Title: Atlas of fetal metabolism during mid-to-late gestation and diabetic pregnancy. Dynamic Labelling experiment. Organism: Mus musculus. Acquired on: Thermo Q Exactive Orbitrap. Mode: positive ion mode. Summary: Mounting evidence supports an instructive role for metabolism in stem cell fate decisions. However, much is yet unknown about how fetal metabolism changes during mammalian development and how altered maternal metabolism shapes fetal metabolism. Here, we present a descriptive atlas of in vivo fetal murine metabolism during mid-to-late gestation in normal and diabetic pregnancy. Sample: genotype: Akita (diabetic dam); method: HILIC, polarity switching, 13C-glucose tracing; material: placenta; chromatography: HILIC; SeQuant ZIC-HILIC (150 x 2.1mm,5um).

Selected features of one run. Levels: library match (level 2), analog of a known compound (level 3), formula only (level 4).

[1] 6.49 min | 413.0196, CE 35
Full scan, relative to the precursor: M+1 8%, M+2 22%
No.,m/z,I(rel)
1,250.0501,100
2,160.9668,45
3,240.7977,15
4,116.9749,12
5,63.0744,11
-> Unassigned.

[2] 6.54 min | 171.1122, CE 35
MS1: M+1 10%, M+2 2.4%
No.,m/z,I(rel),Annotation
1,171.1125,100,C8H15N2O2+ precursor
2,125.1072,50,C7H13N2+ loss of CH2O2
3,89.0713,11,C3H9N2O+ loss of C5H6O
4,72.0450,9,C3H6NO+ loss of C5H9NO
5,154.0856,3,C8H12NO2+ loss of NH3
6,83.0858,3,C6H11+ loss of C2H4N2O2
7,153.1023,2,C8H13N2O+ loss of H2O
-> Ion formula C8H15N2O2+; adduct and structure open.

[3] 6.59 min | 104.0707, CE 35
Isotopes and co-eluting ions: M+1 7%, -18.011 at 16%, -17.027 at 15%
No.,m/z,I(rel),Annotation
1,58.0658,100,C3H8N+ loss of CH2O2
2,104.0708,50,C4H10NO2+ precursor
3,60.0814,38,C3H10N+ loss of CO2
4,86.0605,36,C4H8NO+ loss of H2O
5,62.9295,20,
6,70.9991,14,
7,52.0070,14,
-> Ion C4H10NO2+, likely [M+H]+ of C4H9NO2; structure open. Likely class: Carboxylic acids and derivatives.
Structure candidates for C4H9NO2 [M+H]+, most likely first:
3-aminoisobutanoic acid, CC(CN)C(=O)O (22%)
other (78%)

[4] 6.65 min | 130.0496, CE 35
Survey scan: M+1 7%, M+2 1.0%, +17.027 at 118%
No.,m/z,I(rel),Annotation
1,86.0604,100,C4H8NO+ loss of CO2
2,68.0500,23,C4H6N+ loss of CH2O3
3,101.0602,8,
4,70.0656,5,
-> Ion formula C5H8NO3+; adduct and structure open.
Structure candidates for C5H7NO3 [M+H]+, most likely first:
2,3-dihydro-1H-pyrrol-5-yl hydrogen carbonate, O=C(O)OC1=CCCN1 (18%)
3-hydroxy-7-oxa-1-azabicyclo[3.2.0]heptan-6-one, O=C1ON2CC(O)CC12 (6%)
4,5,6,6a-tetrahydro-3aH-[1,3]dioxolo[4,5-c]pyrrol-2-one, O=C1OC2CNCC2O1 (4%)
other (72%)

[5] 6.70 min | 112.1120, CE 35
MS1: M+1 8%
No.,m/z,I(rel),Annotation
1,112.1121,100,C7H14N+ precursor
2,95.0858,63,C7H11+ loss of NH3
3,67.0548,6,C5H7+ loss of C2H7N
-> Ion formula C7H14N+; adduct and structure open.

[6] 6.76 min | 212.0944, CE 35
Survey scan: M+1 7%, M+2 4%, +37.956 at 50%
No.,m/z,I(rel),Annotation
1,212.0947,100,C7H18NO4S+ precursor
2,90.0917,12,C4H12NO+ loss of C3H6O3S
3,123.0110,8,C3H7O3S+ loss of C4H11NO
4,168.0687,4,C5H14NO3S+ loss of C2H4O
5,72.0813,4,C4H10N+ loss of C3H8O4S
6,58.0658,1,C3H8N+ loss of C4H10O4S
7,164.0371,1,C5H10NO3S+ loss of C2H8O
-> Ion formula C7H18NO4S+; adduct and structure open. Likely class: Organic sulfonic acids and derivatives.

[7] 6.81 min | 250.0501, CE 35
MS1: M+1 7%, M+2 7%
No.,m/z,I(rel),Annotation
1,160.9666,100,C3H6KO3S+ loss of C4H11NO
2,250.0506,66,C7H17KNO4S+ precursor
-> Ion formula C7H17KNO4S+; adduct and structure open. This ion alone may not settle the call.

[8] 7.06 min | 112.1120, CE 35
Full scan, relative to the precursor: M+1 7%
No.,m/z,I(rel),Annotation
1,112.1121,100,C7H14N+ precursor
2,95.0858,65,C7H11+ loss of NH3
3,67.0548,6,C5H7+ loss of C2H7N
-> Ion formula C7H14N+; adduct and structure open.

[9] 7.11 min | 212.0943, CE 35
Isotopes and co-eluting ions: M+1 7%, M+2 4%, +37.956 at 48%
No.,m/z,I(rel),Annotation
1,212.0947,100,C7H18NO4S+ precursor
2,90.0917,12,C4H12NO+ loss of C3H6O3S
3,123.0110,7,C3H7O3S+ loss of C4H11NO
4,168.0687,5,C5H14NO3S+ loss of C2H4O
5,72.0813,4,C4H10N+ loss of C3H8O4S
6,58.0657,1,C3H8N+ loss of C4H10O4S
7,164.0368,1,C5H10NO3S+ loss of C2H8O
8,141.0214,1,C3H9O4S+ loss of C4H9N
9,59.0497,1,C3H7O+ loss of C4H11NO3S
-> Ion formula C7H18NO4S+; adduct and structure open. Likely class: Organic sulfonic acids and derivatives.

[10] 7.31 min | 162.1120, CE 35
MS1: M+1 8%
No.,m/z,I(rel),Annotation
1,162.1121,100,C7H16NO3+ precursor
2,98.0603,51,C5H8NO+ loss of C2H8O2
3,103.0391,24,C4H7O3+ loss of C3H9N
4,116.0707,21,C5H10NO2+ loss of C2H6O
5,144.0652,16,
6,60.0814,12,C3H10N+ loss of C4H6O3
7,102.0914,7,C5H12NO+ loss of C2H4O2
8,85.0288,5,C4H5O2+ loss of C3H11NO
-> Ion formula C7H16NO3+; adduct and structure open.

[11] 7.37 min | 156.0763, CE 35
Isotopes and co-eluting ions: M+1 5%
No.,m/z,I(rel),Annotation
1,110.0714,100,C5H8N3+ histidine immonium
2,156.0765,16,C6H10N3O2+ precursor
3,95.0606,7,C5H7N2+ loss of CH3NO2
-> Level 2: histidine | C6H9N3O2 | [M+H]+ | NC(Cc1cnc[nH]1)C(=O)O. Belongs to Organic acids and derivatives > Carboxylic acids and derivatives.

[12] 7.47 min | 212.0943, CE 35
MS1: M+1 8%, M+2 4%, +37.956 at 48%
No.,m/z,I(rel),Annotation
1,212.0947,100,C7H18NO4S+ precursor
2,90.0917,13,C4H12NO+ loss of C3H6O3S
3,123.0110,7,C3H7O3S+ loss of C4H11NO
4,168.0686,5,C5H14NO3S+ loss of C2H4O
5,72.0813,5,C4H10N+ loss of C3H8O4S
6,58.0658,1,C3H8N+ loss of C4H10O4S
7,59.0496,1,C3H7O+ loss of C4H11NO3S
8,88.0761,1,C4H10NO+ loss of C3H8O3S
9,164.0377,1,C5H10NO3S+ loss of C2H8O
-> Ion formula C7H18NO4S+; adduct and structure open. Likely class: Organic sulfonic acids and derivatives.

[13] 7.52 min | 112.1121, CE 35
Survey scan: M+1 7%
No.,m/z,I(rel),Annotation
1,112.1121,100,C7H14N+ precursor
2,95.0858,62,C7H11+ loss of NH3
3,67.0548,7,C5H7+ loss of C2H7N
-> Ion formula C7H14N+; adduct and structure open.

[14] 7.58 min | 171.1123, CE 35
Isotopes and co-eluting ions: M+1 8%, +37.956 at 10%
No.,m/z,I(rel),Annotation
1,171.1125,100,C8H15N2O2+ precursor
2,125.1073,56,C7H13N2+ loss of CH2O2
3,89.0714,19,C3H9N2O+ loss of C5H6O
4,72.0450,13,C3H6NO+ loss of C5H9NO
5,154.0861,5,C8H12NO2+ loss of NH3
6,83.0859,4,C6H11+ loss of C2H4N2O2
7,100.0758,4,C5H10NO+ loss of C3H5NO
8,114.0912,3,C6H12NO+ loss of C2H3NO
9,126.0910,3,C7H12NO+ loss of CH3NO
10,142.0861,3,C7H12NO2+ loss of CH3N
11,108.0810,2,C7H10N+ loss of CH5NO2
-> Ion formula C8H15N2O2+; adduct and structure open.

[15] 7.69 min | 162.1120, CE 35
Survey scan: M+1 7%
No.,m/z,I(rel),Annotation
1,162.1121,100,C7H16NO3+ precursor
2,103.0391,24,C4H7O3+ loss of C3H9N
3,60.0814,13,C3H10N+ loss of C4H6O3
4,102.0913,6,C5H12NO+ loss of C2H4O2
5,98.0602,5,C5H8NO+ loss of C2H8O2
6,85.0289,5,C4H5O2+ loss of C3H11NO
7,144.0654,3,
8,116.0704,2,C5H10NO2+ loss of C2H6O
-> Ion formula C7H16NO3+; adduct and structure open.

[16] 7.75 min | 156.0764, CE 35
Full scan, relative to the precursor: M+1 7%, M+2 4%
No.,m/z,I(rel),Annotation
1,110.0714,100,C5H8N3+ histidine immonium
2,156.0765,18,C6H10N3O2+ precursor
3,95.0607,7,C5H7N2+ loss of CH3NO2
-> histidine, NC(Cc1c[nH]cn1)C(=O)O; C6H9N3O2, [M+H]+. No standard was run. Likely class: Carboxylic acids and derivatives.
Structure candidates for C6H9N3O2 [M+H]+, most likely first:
histidine, NC(Cc1c[nH]cn1)C(=O)O (91%)
other (9%)

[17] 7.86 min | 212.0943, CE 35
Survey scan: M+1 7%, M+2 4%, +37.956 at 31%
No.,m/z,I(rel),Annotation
1,212.0947,100,C7H18NO4S+ precursor
2,90.0917,13,C4H12NO+ loss of C3H6O3S
3,123.0110,9,C3H7O3S+ loss of C4H11NO
4,168.0686,5,C5H14NO3S+ loss of C2H4O
5,72.0813,4,C4H10N+ loss of C3H8O4S
6,90.0552,1,C3H8NO2+ loss of C4H10O2S
7,58.0658,1,C3H8N+ loss of C4H10O4S
8,59.0497,1,C3H7O+ loss of C4H11NO3S
9,141.0211,1,C3H9O4S+ loss of C4H9N
10,114.0664,1,
-> Ion formula C7H18NO4S+; adduct and structure open. Likely class: Organic sulfonic acids and derivatives.

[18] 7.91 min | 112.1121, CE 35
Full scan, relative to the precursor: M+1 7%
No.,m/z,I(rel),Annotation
1,112.1122,100,C7H14N+ precursor
2,95.0858,60,C7H11+ loss of NH3
3,67.0548,7,C5H7+ loss of C2H7N
-> Ion formula C7H14N+; adduct and structure open.

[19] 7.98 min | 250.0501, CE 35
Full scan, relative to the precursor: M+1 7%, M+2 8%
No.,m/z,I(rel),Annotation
1,160.9666,100,C3H6KO3S+ loss of C4H11NO
2,250.0505,64,C7H17KNO4S+ precursor
-> Ion formula C7H17KNO4S+; adduct and structure open. This ion alone may not settle the call.

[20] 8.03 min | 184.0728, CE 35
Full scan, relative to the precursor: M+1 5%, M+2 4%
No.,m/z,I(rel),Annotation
1,184.0730,100,C5H15NO4P+ precursor
2,86.0968,62,C5H12N+ loss of H3PO4
3,124.9998,41,C2H6O4P+ loss of C3H9N
4,60.0814,9,C3H10N+ loss of C2H5O4P
5,98.9843,3,H4O4P+ loss of C5H11N
-> Ion formula C5H15NO4P+; adduct and structure open. May be an in-source fragment.

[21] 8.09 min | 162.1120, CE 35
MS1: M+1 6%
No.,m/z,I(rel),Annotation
1,162.1122,100,C7H16NO3+ precursor
2,103.0391,23,C4H7O3+ loss of C3H9N
3,60.0815,15,C3H10N+ loss of C4H6O3
4,102.0914,6,C5H12NO+ loss of C2H4O2
5,85.0287,5,C4H5O2+ loss of C3H11NO
6,144.0652,1,
7,93.0937,1,
8,73.9032,1,
-> Ion formula C7H16NO3+; adduct and structure open.

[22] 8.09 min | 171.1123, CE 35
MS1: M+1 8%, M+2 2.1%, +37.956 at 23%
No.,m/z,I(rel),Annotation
1,171.1125,100,C8H15N2O2+ precursor
2,125.1072,54,C7H13N2+ loss of CH2O2
3,89.0712,19,C3H9N2O+ loss of C5H6O
4,72.0447,11,C3H6NO+ loss of C5H9NO
5,114.0913,5,C6H12NO+ loss of C2H3NO
6,83.0857,4,C6H11+ loss of C2H4N2O2
7,100.0758,4,C5H10NO+ loss of C3H5NO
8,154.0856,4,C8H12NO2+ loss of NH3
9,126.0910,4,C7H12NO+ loss of CH3NO
10,142.0858,4,C7H12NO2+ loss of CH3N
11,153.1020,2,C8H13N2O+ loss of H2O
-> Ion formula C8H15N2O2+; adduct and structure open.

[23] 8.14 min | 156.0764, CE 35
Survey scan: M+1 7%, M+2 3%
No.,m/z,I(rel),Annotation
1,110.0714,100,C5H8N3+ histidine immonium
2,156.0765,16,C6H10N3O2+ precursor
3,95.0605,7,C5H7N2+ loss of CH3NO2
-> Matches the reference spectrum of histidine. Formula C6H9N3O2, ion [M+H]+, structure [nH]1cncc1CC(N)C(=O)O. Belongs to Carboxylic acids and derivatives.

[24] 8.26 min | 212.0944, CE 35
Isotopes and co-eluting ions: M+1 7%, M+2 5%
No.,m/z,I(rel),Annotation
1,212.0946,100,C7H18NO4S+ precursor
2,90.0917,11,C4H12NO+ loss of C3H6O3S
3,123.0109,8,C3H7O3S+ loss of C4H11NO
4,72.0813,4,C4H10N+ loss of C3H8O4S
5,168.0685,4,C5H14NO3S+ loss of C2H4O
6,58.0658,1,C3H8N+ loss of C4H10O4S
7,141.0212,1,C3H9O4S+ loss of C4H9N
-> Ion formula C7H18NO4S+; adduct and structure open. Likely class: Organic sulfonic acids and derivatives.

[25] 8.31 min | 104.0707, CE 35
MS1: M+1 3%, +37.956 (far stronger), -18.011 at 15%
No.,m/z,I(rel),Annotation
1,60.0814,100,C3H10N+ loss of CO2
2,58.0658,81,C3H8N+ loss of CH2O2
3,104.0709,53,C4H10NO2+ precursor
4,86.0603,36,C4H8NO+ loss of H2O
5,62.9294,13,
6,101.0218,12,
-> Ion formula C4H10NO2+; adduct and structure open.

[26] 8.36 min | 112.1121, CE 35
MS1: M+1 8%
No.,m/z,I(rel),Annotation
1,112.1122,100,C7H14N+ precursor
2,95.0858,61,C7H11+ loss of NH3
3,67.0548,6,C5H7+ loss of C2H7N
-> Ion formula C7H14N+; adduct and structure open.

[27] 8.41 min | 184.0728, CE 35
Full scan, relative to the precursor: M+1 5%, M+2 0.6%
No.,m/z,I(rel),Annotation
1,184.0730,100,C5H15NO4P+ precursor
2,86.0968,58,C5H12N+ loss of H3PO4
3,124.9997,40,C2H6O4P+ loss of C3H9N
4,60.0814,10,C3H10N+ loss of C2H5O4P
5,98.9844,3,H4O4P+ loss of C5H11N
-> Ion formula C5H15NO4P+; adduct and structure open.

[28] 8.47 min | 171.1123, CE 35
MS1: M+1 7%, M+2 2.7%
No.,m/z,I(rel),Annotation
1,171.1125,100,C8H15N2O2+ precursor
2,125.1073,48,C7H13N2+ loss of CH2O2
3,89.0713,15,C3H9N2O+ loss of C5H6O
4,72.0449,10,C3H6NO+ loss of C5H9NO
5,142.0860,5,C7H12NO2+ loss of CH3N
6,154.0857,4,C8H12NO2+ loss of NH3
7,126.0912,4,C7H12NO+ loss of CH3NO
8,114.0913,4,C6H12NO+ loss of C2H3NO
9,100.0759,2,C5H10NO+ loss of C3H5NO
10,83.0858,2,C6H11+ loss of C2H4N2O2
11,108.0809,2,C7H10N+ loss of CH5NO2
-> Ion formula C8H15N2O2+; adduct and structure open.

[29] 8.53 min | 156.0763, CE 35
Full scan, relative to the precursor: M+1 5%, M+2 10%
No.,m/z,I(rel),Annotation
1,110.0714,100,C5H8N3+ histidine immonium
2,156.0765,18,C6H10N3O2+ precursor
3,95.0608,8,C5H7N2+ loss of CH3NO2
-> histidine, NC(Cc1c[nH]cn1)C(=O)O; C6H9N3O2, [M+H]+. No standard was run. Likely class: Carboxylic acids and derivatives.
Structure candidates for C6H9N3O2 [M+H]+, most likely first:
histidine, NC(Cc1c[nH]cn1)C(=O)O (91%)
other (9%)

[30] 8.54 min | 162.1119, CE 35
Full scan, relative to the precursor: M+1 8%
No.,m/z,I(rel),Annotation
1,162.1120,100,C7H16NO3+ precursor
2,103.0390,24,C4H7O3+ loss of C3H9N
3,60.0814,12,C3H10N+ loss of C4H6O3
4,102.0914,7,C5H12NO+ loss of C2H4O2
5,85.0288,7,C4H5O2+ loss of C3H11NO
6,143.9971,2,
7,133.8306,2,
8,107.0002,1,
-> Ion formula C7H16NO3+; adduct and structure open.

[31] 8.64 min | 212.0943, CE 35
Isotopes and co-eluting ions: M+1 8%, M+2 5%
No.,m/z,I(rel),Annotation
1,212.0946,100,C7H18NO4S+ precursor
2,90.0916,12,C4H12NO+ loss of C3H6O3S
3,123.0109,8,C3H7O3S+ loss of C4H11NO
4,168.0685,4,C5H14NO3S+ loss of C2H4O
5,72.0813,4,C4H10N+ loss of C3H8O4S
6,58.0658,1,C3H8N+ loss of C4H10O4S
7,59.0496,1,C3H7O+ loss of C4H11NO3S
-> Ion formula C7H18NO4S+; adduct and structure open. Likely class: Organic sulfonic acids and derivatives.

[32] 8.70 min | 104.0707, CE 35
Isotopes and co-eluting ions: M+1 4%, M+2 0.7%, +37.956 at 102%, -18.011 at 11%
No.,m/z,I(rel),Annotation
1,58.0658,100,C3H8N+ loss of CH2O2
2,60.0816,81,C3H10N+ loss of CO2
3,104.0709,58,C4H10NO2+ precursor
4,86.0604,56,C4H8NO+ loss of H2O
5,57.0340,18,C3H5O+ loss of CH5NO
6,62.9298,16,
-> Ion C4H10NO2+, likely [M+H]+ of C4H9NO2; structure open. Likely class: Carboxylic acids and derivatives.
Structure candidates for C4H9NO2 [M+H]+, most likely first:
3-aminoisobutanoic acid, CC(CN)C(=O)O (24%)
other (76%)

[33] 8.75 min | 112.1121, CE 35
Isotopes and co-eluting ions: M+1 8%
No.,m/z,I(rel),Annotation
1,112.1122,100,C7H14N+ precursor
2,95.0858,61,C7H11+ loss of NH3
3,67.0549,6,C5H7+ loss of C2H7N
-> Ion formula C7H14N+; adduct and structure open.
